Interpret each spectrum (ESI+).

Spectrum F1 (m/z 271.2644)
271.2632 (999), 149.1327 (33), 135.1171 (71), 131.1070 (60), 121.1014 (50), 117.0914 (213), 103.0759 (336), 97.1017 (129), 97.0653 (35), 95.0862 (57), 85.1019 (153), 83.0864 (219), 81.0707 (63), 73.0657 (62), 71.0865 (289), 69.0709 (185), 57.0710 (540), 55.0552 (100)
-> Ion C17H35O2+, likely [M+H]+ of C17H34O2; structure open. Class: Fatty Acyls. Confidence 0.99. It comes off at 30.7 min.
Structure candidates for C17H34O2 [M+H]+, most likely first: Methyl hexadecanoate, CCCCCCCCCCCCCCCC(=O)OC 0.38; other 0.62
Annotated peaks: m/z 55.0552 C4H7+; m/z 57.0710 C4H9+; m/z 69.0709 C5H9+; m/z 71.0865 C5H11+; m/z 73.0657 C4H9O+; m/z 81.0707 C6H9+; m/z 83.0864 C6H11+; m/z 85.1019 C6H13+; m/z 95.0862 C7H11+; m/z 97.0653 C6H9O+; m/z 97.1017 C7H13+; m/z 103.0759 C5H11O2+; m/z 117.0914 C6H13O2+; m/z 121.1014 C9H13+; m/z 131.1070 C7H15O2+; m/z 135.1171 C10H15+; m/z 149.1327 C11H17+; m/z 271.2632 C17H35O2+ precursor

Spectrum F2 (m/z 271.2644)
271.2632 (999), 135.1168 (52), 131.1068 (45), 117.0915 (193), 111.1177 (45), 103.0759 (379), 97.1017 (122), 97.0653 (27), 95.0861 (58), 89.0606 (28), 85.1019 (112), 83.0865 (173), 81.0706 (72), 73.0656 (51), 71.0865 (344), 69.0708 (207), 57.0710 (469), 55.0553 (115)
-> Ion C17H35O2+, likely [M+H]+ of C17H34O2; structure open. Class: Fatty Acyls. Confidence 0.99. It comes off at 30.8 min.
Structure candidates for C17H34O2 [M+H]+, most likely first: Methyl hexadecanoate, CCCCCCCCCCCCCCCC(=O)OC 0.38; other 0.62
Annotated peaks: m/z 55.0553 C4H7+; m/z 57.0710 C4H9+; m/z 69.0708 C5H9+; m/z 71.0865 C5H11+; m/z 73.0656 C4H9O+; m/z 81.0706 C6H9+; m/z 83.0865 C6H11+; m/z 85.1019 C6H13+; m/z 95.0861 C7H11+; m/z 97.0653 C6H9O+; m/z 97.1017 C7H13+; m/z 103.0759 C5H11O2+; m/z 111.1177 C8H15+; m/z 117.0915 C6H13O2+; m/z 131.1068 C7H15O2+; m/z 135.1168 C10H15+; m/z 271.2632 C17H35O2+ precursor

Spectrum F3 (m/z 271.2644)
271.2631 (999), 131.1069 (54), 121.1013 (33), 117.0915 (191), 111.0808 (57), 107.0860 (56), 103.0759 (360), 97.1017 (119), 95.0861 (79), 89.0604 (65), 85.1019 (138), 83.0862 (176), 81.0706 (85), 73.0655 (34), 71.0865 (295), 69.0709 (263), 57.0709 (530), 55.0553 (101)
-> Ion C17H35O2+, likely [M+H]+ of C17H34O2; structure open. Class: Fatty Acyls. Confidence 0.99. It comes off at 30.8 min.
Structure candidates for C17H34O2 [M+H]+, most likely first: Methyl hexadecanoate, CCCCCCCCCCCCCCCC(=O)OC 0.38; other 0.62
Annotated peaks: m/z 55.0553 C4H7+; m/z 57.0709 C4H9+; m/z 69.0709 C5H9+; m/z 71.0865 C5H11+; m/z 73.0655 C4H9O+; m/z 81.0706 C6H9+; m/z 83.0862 C6H11+; m/z 85.1019 C6H13+; m/z 95.0861 C7H11+; m/z 97.1017 C7H13+; m/z 103.0759 C5H11O2+; m/z 107.0860 C8H11+; m/z 111.0808 C7H11O+; m/z 117.0915 C6H13O2+; m/z 121.1013 C9H13+; m/z 131.1069 C7H15O2+; m/z 271.2631 C17H35O2+ precursor

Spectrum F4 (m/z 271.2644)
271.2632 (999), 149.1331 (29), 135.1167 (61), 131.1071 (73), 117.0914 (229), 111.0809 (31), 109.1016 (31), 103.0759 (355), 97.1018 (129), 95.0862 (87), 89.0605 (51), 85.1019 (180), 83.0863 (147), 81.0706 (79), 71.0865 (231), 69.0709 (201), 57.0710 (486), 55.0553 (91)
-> Ion C17H35O2+, likely [M+H]+ of C17H34O2; structure open. Class: Fatty Acyls. Confidence 0.99. It comes off at 30.8 min.
Structure candidates for C17H34O2 [M+H]+, most likely first: Methyl hexadecanoate, CCCCCCCCCCCCCCCC(=O)OC 0.38; other 0.62
Annotated peaks: m/z 55.0553 C4H7+; m/z 57.0710 C4H9+; m/z 69.0709 C5H9+; m/z 71.0865 C5H11+; m/z 81.0706 C6H9+; m/z 83.0863 C6H11+; m/z 85.1019 C6H13+; m/z 95.0862 C7H11+; m/z 97.1018 C7H13+; m/z 103.0759 C5H11O2+; m/z 109.1016 C8H13+; m/z 111.0809 C7H11O+; m/z 117.0914 C6H13O2+; m/z 131.1071 C7H15O2+; m/z 135.1167 C10H15+; m/z 149.1331 C11H17+; m/z 271.2632 C17H35O2+ precursor

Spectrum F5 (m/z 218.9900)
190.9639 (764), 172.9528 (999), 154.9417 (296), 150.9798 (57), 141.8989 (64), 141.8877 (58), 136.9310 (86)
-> No confident match or formula. It comes off at 30.9 min.

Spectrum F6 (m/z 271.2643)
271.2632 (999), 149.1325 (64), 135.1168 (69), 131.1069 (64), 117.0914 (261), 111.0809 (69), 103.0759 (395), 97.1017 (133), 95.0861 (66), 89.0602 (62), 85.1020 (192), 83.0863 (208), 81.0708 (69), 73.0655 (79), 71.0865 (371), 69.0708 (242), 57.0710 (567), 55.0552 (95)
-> Ion C17H35O2+, likely [M+H]+ of C17H34O2; structure open. Class: Fatty Acyls. Confidence 0.99. It comes off at 30.9 min.
Structure candidates for C17H34O2 [M+H]+, most likely first: Methyl hexadecanoate, CCCCCCCCCCCCCCCC(=O)OC 0.38; other 0.62
Annotated peaks: m/z 55.0552 C4H7+; m/z 57.0710 C4H9+; m/z 69.0708 C5H9+; m/z 71.0865 C5H11+; m/z 73.0655 C4H9O+; m/z 81.0708 C6H9+; m/z 83.0863 C6H11+; m/z 85.1020 C6H13+; m/z 95.0861 C7H11+; m/z 97.1017 C7H13+; m/z 103.0759 C5H11O2+; m/z 111.0809 C7H11O+; m/z 117.0914 C6H13O2+; m/z 131.1069 C7H15O2+; m/z 135.1168 C10H15+; m/z 149.1325 C11H17+; m/z 271.2632 C17H35O2+ precursor

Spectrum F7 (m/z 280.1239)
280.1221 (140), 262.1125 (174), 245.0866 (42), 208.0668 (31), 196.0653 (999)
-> Ion C12H18N5OS+, likely [M+H]+ of C12H17N5OS; structure open. Confidence 0.97. It comes off at 30.9 min.
Structure candidates for C12H17N5OS [M+H]+, most likely first: CSc1nc(NCC=C(C)CO)c2c(ncn2C)n1 0.19; CSc1nc(NCC=C(C)CO)c2ncn(C)c2n1 (in silico) 0.06; CSc1nc(N(C)CC=C(C)CO)c2[nH]cnc2n1 (in silico) 0.04; other 0.71
Annotated peaks: m/z 196.0653 C7H10N5S+ (loss of C5H8O); m/z 245.0866 C12H13N4S+ (loss of H2O + NH3); m/z 280.1221 C12H18N5OS+ precursor

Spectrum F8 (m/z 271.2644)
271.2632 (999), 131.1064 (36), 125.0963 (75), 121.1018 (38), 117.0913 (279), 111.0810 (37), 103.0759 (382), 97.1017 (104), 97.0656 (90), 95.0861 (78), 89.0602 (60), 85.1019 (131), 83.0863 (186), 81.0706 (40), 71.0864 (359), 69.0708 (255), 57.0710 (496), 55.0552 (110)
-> Ion C17H35O2+, likely [M+H]+ of C17H34O2; structure open. Class: Fatty Acyls. Confidence 0.99. It comes off at 30.9 min.
Structure candidates for C17H34O2 [M+H]+, most likely first: Methyl hexadecanoate, CCCCCCCCCCCCCCCC(=O)OC 0.38; other 0.62
Annotated peaks: m/z 55.0552 C4H7+; m/z 57.0710 C4H9+; m/z 69.0708 C5H9+; m/z 71.0864 C5H11+; m/z 81.0706 C6H9+; m/z 83.0863 C6H11+; m/z 85.1019 C6H13+; m/z 95.0861 C7H11+; m/z 97.0656 C6H9O+; m/z 97.1017 C7H13+; m/z 103.0759 C5H11O2+; m/z 111.0810 C7H11O+; m/z 117.0913 C6H13O2+; m/z 121.1018 C9H13+; m/z 125.0963 C8H13O+; m/z 131.1064 C7H15O2+; m/z 271.2632 C17H35O2+ precursor

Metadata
Sample origin: Streptomyces coelicolor
Instrument: Diones UltiMate 3000
Preparation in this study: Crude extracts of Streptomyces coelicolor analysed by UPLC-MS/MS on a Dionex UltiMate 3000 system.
Title: Streptomyces data August 2019
